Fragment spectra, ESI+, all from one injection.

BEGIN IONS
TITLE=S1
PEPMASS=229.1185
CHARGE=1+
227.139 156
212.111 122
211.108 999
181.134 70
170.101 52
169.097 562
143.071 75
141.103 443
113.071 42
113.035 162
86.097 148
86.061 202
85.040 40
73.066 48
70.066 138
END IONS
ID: Ion C10H17N2O4+, likely [M+H]+ of C10H16N2O4; structure open. Likely class: Carboxylic acids and derivatives. RT 2.3 min.
Peak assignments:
- 211.108: C10H15N2O3+ loss of H2O
- 169.097: C8H13N2O2+ loss of C2H4O2
- 141.103: C7H13N2O+ loss of C3H4O3
- 113.071: C5H9N2O+
- 113.035: C4H5N2O2+
- 86.097: C5H12N+
- 86.061: C4H8NO+
- 85.040: C3H5N2O+
- 73.066: C4H9O+
- 70.066: C4H8N+

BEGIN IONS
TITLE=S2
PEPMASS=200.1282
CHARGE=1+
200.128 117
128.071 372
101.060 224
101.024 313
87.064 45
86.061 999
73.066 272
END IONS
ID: Tentative composition C10H18NO3+. RT 2.3 min.
Peak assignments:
- 200.128: precursor
- 128.071: C6H10NO2+ loss of C4H8O
- 101.060: C5H9O2+ loss of C5H9NO
- 101.024: C4H5O3+ loss of C6H13N
- 86.061: C4H8NO+
- 73.066: C4H9O+

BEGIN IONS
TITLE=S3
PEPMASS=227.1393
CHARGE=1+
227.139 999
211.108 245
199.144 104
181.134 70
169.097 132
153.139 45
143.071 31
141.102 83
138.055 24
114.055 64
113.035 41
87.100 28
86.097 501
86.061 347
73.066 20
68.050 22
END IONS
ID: Ion formula C11H19N2O3+; adduct and structure open. RT 2.4 min.
Peak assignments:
- 227.139: precursor
- 211.108: C10H15N2O3+ loss of CH4
- 199.144: C10H19N2O2+ loss of CO
- 181.134: C10H17N2O+ loss of CH2O2
- 169.097: C8H13N2O2+ loss of C3H6O
- 153.139: C9H17N2+ loss of C2H2O3
- 141.102: C7H13N2O+ loss of C4H6O2
- 138.055: C7H8NO2+ loss of C4H11NO
- 114.055: C5H8NO2+
- 113.035: C4H5N2O2+
- 86.097: C5H12N+
- 86.061: C4H8NO+
- 73.066: C4H9O+
- 68.050: C4H6N+

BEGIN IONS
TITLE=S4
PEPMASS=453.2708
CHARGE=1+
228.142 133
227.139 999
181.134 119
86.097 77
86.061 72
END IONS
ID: Ion formula C22H37N4O6+; adduct and structure open. RT 2.4 min.
Peak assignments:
- 227.139: C11H19N2O3+
- 181.134: C10H17N2O+
- 86.097: C5H12N+
- 86.061: C4H8NO+

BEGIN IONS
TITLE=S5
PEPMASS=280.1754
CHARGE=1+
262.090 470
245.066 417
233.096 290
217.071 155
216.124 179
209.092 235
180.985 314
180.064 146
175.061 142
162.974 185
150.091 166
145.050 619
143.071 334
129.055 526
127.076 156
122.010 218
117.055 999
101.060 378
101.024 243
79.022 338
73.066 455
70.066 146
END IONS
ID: Ion formula C12H26NO6+; adduct and structure open. RT 2.5 min.
Peak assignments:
- 216.124: C10H18NO4+ loss of C2H8O2
- 150.091: C9H12NO+
- 145.050: C6H9O4+
- 129.055: C6H9O3+
- 127.076: C7H11O2+
- 117.055: C5H9O3+
- 101.060: C5H9O2+
- 101.024: C4H5O3+
- 73.066: C4H9O+

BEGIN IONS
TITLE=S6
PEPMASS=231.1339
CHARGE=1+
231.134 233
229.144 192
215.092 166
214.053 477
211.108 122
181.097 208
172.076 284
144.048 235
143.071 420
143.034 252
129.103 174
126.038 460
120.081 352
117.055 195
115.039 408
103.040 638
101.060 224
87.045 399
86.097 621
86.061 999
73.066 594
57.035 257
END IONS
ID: Ion formula C10H19N2O4+; adduct and structure open. Likely class: Carboxylic acids and derivatives. RT 2.5 min.
Peak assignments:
- 231.134: precursor
- 181.097: C9H13N2O2+ loss of CH6O2
- 143.034: C6H7O4+ loss of C4H12N2
- 129.103: C6H13N2O+
- 120.081: C8H10N+
- 117.055: C5H9O3+
- 115.039: C5H7O3+
- 103.040: C4H7O3+
- 101.060: C5H9O2+
- 87.045: C4H7O2+
- 86.097: C5H12N+
- 86.061: C4H8NO+
- 73.066: C4H9O+
- 57.035: C3H5O+

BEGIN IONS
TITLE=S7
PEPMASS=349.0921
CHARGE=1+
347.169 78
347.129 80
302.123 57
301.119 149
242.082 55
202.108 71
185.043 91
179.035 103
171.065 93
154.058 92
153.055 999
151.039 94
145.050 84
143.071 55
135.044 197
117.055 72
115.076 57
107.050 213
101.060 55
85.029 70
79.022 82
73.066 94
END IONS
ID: Ion formula C17H17O8+; adduct and structure open. RT 2.5 min.
Peak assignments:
- 179.035: C9H7O4+
- 171.065: C8H11O4+
- 153.055: C8H9O3+
- 151.039: C8H7O3+
- 145.050: C6H9O4+
- 135.044: C8H7O2+
- 117.055: C5H9O3+
- 115.076: C6H11O2+
- 107.050: C7H7O+
- 101.060: C5H9O2+
- 85.029: C4H5O2+
- 73.066: C4H9O+

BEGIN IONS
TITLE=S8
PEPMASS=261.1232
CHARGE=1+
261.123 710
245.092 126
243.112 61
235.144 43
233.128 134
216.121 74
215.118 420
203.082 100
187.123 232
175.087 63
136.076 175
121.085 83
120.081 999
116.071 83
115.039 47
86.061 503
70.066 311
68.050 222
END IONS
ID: Ion formula C14H17N2O3+; adduct and structure open. Likely class: Carboxylic acids and derivatives. RT 2.6 min.
Peak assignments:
- 261.123: precursor
- 245.092: C13H13N2O3+ loss of CH4
- 233.128: C13H17N2O2+ loss of CO
- 215.118: C13H15N2O+ loss of CH2O2
- 203.082: C11H11N2O2+ loss of C3H6O
- 187.123: C12H15N2+ loss of C2H2O3
- 175.087: C10H11N2O+ loss of C4H6O2
- 136.076: C8H10NO+
- 120.081: C8H10N+
- 116.071: C5H10NO2+
- 115.039: C5H7O3+
- 86.061: C4H8NO+
- 70.066: C4H8N+
- 68.050: C4H6N+

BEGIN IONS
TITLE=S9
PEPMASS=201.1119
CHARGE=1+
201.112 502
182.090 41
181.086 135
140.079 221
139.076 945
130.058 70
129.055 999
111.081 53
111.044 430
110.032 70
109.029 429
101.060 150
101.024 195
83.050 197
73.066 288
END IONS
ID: Ion formula C10H17O4+; adduct and structure open. RT 2.6 min.
Peak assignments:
- 201.112: precursor
- 139.076: C8H11O2+ loss of C2H6O2
- 129.055: C6H9O3+ loss of C4H8O
- 111.081: C7H11O+ loss of C3H6O3
- 111.044: C6H7O2+ loss of C4H10O2
- 109.029: C6H5O2+ loss of C4H12O2
- 101.060: C5H9O2+
- 101.024: C4H5O3+
- 83.050: C5H7O+
- 73.066: C4H9O+
Possible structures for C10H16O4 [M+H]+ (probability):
- 1,6-dioxacyclododecane-7,12-dione, O=C1CCCCC(=O)OCCCCO1: 0.10
- other: 0.90

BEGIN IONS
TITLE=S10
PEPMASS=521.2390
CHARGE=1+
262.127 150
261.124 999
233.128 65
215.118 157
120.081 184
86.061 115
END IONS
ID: Ion formula C28H33N4O6+; adduct and structure open. Likely class: Carboxylic acids and derivatives. RT 2.6 min.
Peak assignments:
- 261.124: C14H17N2O3+
- 233.128: C13H17N2O2+
- 215.118: C13H15N2O+
- 120.081: C8H10N+
- 86.061: C4H8NO+

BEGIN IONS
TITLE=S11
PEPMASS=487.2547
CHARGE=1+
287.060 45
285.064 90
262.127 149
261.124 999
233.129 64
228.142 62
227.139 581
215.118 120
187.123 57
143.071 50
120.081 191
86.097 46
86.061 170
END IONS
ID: Ion C25H35N4O6+, likely [M+H]+ of C25H34N4O6; structure open. RT 2.6 min.
Peak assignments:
- 261.124: C14H17N2O3+
- 233.129: C13H17N2O2+
- 227.139: C11H19N2O3+
- 215.118: C13H15N2O+
- 187.123: C12H15N2+
- 120.081: C8H10N+
- 86.097: C5H12N+
- 86.061: C4H8NO+
Possible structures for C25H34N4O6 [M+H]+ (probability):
- Cereusitin A, CC(C)CC1NC(=O)C2CC(O)CN2C(=O)C(Cc2ccccc2)NC(=O)C2CC(O)CN2C1=O: 0.49
- other: 0.51

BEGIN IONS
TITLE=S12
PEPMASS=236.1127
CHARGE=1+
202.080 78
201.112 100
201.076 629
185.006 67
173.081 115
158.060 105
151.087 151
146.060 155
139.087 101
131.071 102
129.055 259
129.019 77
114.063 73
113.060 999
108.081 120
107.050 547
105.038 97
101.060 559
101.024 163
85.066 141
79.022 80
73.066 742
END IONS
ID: Ion C9H18NO6+, likely [M+NH4]+ of C9H14O6; structure open. RT 2.7 min.
Peak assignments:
- 201.076: C9H13O5+ loss of H2O + NH3
- 173.081: C8H13O4+ loss of CH5NO2
- 131.071: C6H11O3+
- 129.055: C6H9O3+
- 129.019: C5H5O4+
- 113.060: C6H9O2+
- 107.050: C7H7O+
- 101.060: C5H9O2+
- 101.024: C4H5O3+
- 85.066: C5H9O+
- 73.066: C4H9O+

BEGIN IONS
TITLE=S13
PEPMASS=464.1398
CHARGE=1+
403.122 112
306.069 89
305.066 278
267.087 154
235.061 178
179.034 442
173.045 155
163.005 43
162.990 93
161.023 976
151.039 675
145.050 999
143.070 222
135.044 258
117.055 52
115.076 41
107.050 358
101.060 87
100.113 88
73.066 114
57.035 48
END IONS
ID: Precursor ion composition C18H26NO13+; no structure assigned. RT 2.7 min.
Peak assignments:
- 305.066: C15H13O7+
- 267.087: C13H15O6+
- 235.061: C12H11O5+
- 179.034: C9H7O4+
- 173.045: C7H9O5+
- 161.023: C9H5O3+
- 151.039: C8H7O3+
- 145.050: C6H9O4+
- 135.044: C8H7O2+
- 117.055: C5H9O3+
- 115.076: C6H11O2+
- 107.050: C7H7O+
- 101.060: C5H9O2+
- 100.113: C6H14N+
- 73.066: C4H9O+
- 57.035: C3H5O+

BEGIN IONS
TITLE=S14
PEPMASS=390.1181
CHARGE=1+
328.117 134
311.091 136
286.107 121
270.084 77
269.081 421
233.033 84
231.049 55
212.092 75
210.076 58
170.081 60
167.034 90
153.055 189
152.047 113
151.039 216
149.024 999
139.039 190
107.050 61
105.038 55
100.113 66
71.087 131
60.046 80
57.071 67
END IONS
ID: The ion is best explained as C19H20NO8+. RT 2.7 min.
Peak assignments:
- 311.091: C18H15O5+ loss of CH5NO3
- 286.107: C16H16NO4+
- 269.081: C16H13O4+
- 212.092: C10H14NO4+
- 210.076: C10H12NO4+
- 170.081: C8H12NO3+
- 167.034: C8H7O4+
- 153.055: C8H9O3+
- 152.047: C8H8O3+•
- 151.039: C8H7O3+
- 149.024: C8H5O3+
- 139.039: C7H7O3+
- 107.050: C7H7O+
- 71.087: C5H11+
- 60.046: C2H6NO+
- 57.071: C4H9+

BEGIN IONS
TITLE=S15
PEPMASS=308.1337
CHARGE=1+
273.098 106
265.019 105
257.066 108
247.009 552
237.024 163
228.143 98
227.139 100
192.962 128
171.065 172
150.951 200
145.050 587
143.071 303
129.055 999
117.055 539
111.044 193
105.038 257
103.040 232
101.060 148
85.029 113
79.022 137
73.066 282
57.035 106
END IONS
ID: Ion C12H22NO8+, likely [M+NH4]+ of C12H18O8; structure open. RT 2.7 min.
Peak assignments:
- 273.098: C12H17O7+ loss of H2O + NH3
- 171.065: C8H11O4+
- 145.050: C6H9O4+
- 129.055: C6H9O3+
- 117.055: C5H9O3+
- 111.044: C6H7O2+
- 103.040: C4H7O3+
- 101.060: C5H9O2+
- 85.029: C4H5O2+
- 73.066: C4H9O+
- 57.035: C3H5O+

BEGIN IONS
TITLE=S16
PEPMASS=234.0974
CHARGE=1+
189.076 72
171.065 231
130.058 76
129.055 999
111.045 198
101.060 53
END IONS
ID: Ion C9H16NO6+, likely [M+NH4]+ of C9H12O6; structure open. RT 2.7 min.
Peak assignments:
- 189.076: C8H13O5+ loss of CH3NO
- 171.065: C8H11O4+ loss of CH5NO2
- 129.055: C6H9O3+
- 111.045: C6H7O2+
- 101.060: C5H9O2+

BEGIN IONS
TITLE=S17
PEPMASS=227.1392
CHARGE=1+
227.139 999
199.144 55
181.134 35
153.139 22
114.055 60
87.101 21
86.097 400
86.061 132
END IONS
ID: Ion formula C11H19N2O3+; adduct and structure open. Likely class: Carboxylic acids and derivatives. RT 2.7 min.
Peak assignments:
- 227.139: precursor
- 199.144: C10H19N2O2+ loss of CO
- 181.134: C10H17N2O+ loss of CH2O2
- 153.139: C9H17N2+ loss of C2H2O3
- 114.055: C5H8NO2+
- 86.097: C5H12N+
- 86.061: C4H8NO+

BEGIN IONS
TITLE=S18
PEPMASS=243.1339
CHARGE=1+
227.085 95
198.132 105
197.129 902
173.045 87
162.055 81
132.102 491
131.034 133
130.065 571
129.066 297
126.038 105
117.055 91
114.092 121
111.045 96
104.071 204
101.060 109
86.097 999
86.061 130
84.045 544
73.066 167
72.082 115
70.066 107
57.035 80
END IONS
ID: Ion C11H19N2O4+, likely [M+H]+ of C11H18N2O4; structure open. RT 2.8 min.
Peak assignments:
- 197.129: C10H17N2O2+ loss of CH2O2
- 162.055: C9H8NO2+ loss of C2H11NO2
- 132.102: C6H14NO2+
- 131.034: C5H7O4+
- 130.065: C9H8N+
- 129.066: C5H9N2O2+
- 117.055: C5H9O3+
- 114.092: C6H12NO+
- 111.045: C6H7O2+
- 104.071: C4H10NO2+
- 101.060: C5H9O2+
- 86.097: C5H12N+
- 86.061: C4H8NO+
- 84.045: C4H6NO+
- 73.066: C4H9O+
- 72.082: C4H10N+
- 70.066: C4H8N+
- 57.035: C3H5O+
Possible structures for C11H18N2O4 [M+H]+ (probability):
- PyroglutamylIsoleucine, CCC(C)C(NC(=O)C1CCC(=O)N1)C(=O)O: 0.06
- 3-(5-butan-2-yl-3,6-dioxopiperazin-2-yl)propanoic acid, CCC(C)C1NC(=O)C(CCC(=O)O)NC1=O: 0.05
- Pyroglutamylleucine, CC(C)CC(NC(=O)C1CCC(=O)N1)C(=O)O: 0.04
- other: 0.85

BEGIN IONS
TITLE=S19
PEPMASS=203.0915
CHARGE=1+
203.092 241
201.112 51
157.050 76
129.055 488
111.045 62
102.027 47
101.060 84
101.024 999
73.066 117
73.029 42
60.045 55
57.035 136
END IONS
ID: Ion formula C9H15O5+; adduct and structure open. RT 2.8 min.
Peak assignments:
- 203.092: precursor
- 157.050: C7H9O4+ loss of C2H6O
- 129.055: C6H9O3+ loss of C3H6O2
- 111.045: C6H7O2+ loss of C3H8O3
- 101.060: C5H9O2+
- 101.024: C4H5O3+
- 73.066: C4H9O+
- 73.029: C3H5O2+
- 57.035: C3H5O+

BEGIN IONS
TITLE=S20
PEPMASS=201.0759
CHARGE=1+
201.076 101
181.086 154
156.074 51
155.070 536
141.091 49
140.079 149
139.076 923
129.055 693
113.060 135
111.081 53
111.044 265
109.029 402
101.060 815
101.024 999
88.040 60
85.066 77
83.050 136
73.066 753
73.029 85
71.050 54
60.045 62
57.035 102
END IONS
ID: Tentative composition C9H13O5+. RT 2.8 min.
Peak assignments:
- 201.076: precursor
- 155.070: C8H11O3+ loss of CH2O2
- 139.076: C8H11O2+ loss of CH2O3
- 129.055: C6H9O3+ loss of C3H4O2
- 113.060: C6H9O2+ loss of C3H4O3
- 111.081: C7H11O+ loss of C2H2O4
- 111.044: C6H7O2+ loss of C3H6O3
- 109.029: C6H5O2+ loss of C3H8O3
- 101.060: C5H9O2+
- 101.024: C4H5O3+
- 85.066: C5H9O+
- 83.050: C5H7O+
- 73.066: C4H9O+
- 73.029: C3H5O2+
- 71.050: C4H7O+
- 57.035: C3H5O+

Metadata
Species: Fusarium fujikuroi
MS platform: Q Exactive
Study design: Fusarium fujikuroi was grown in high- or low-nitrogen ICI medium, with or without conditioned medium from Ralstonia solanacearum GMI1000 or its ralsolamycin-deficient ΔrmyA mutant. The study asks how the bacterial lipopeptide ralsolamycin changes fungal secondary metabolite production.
Treatment: conditioned medium of R. solanacearum GMI1000 (ralsolamycin producer)
Medium: high-nitrogen ICI medium (60 mM NH4NO3)
Material: culture extract
Study: Fusarium
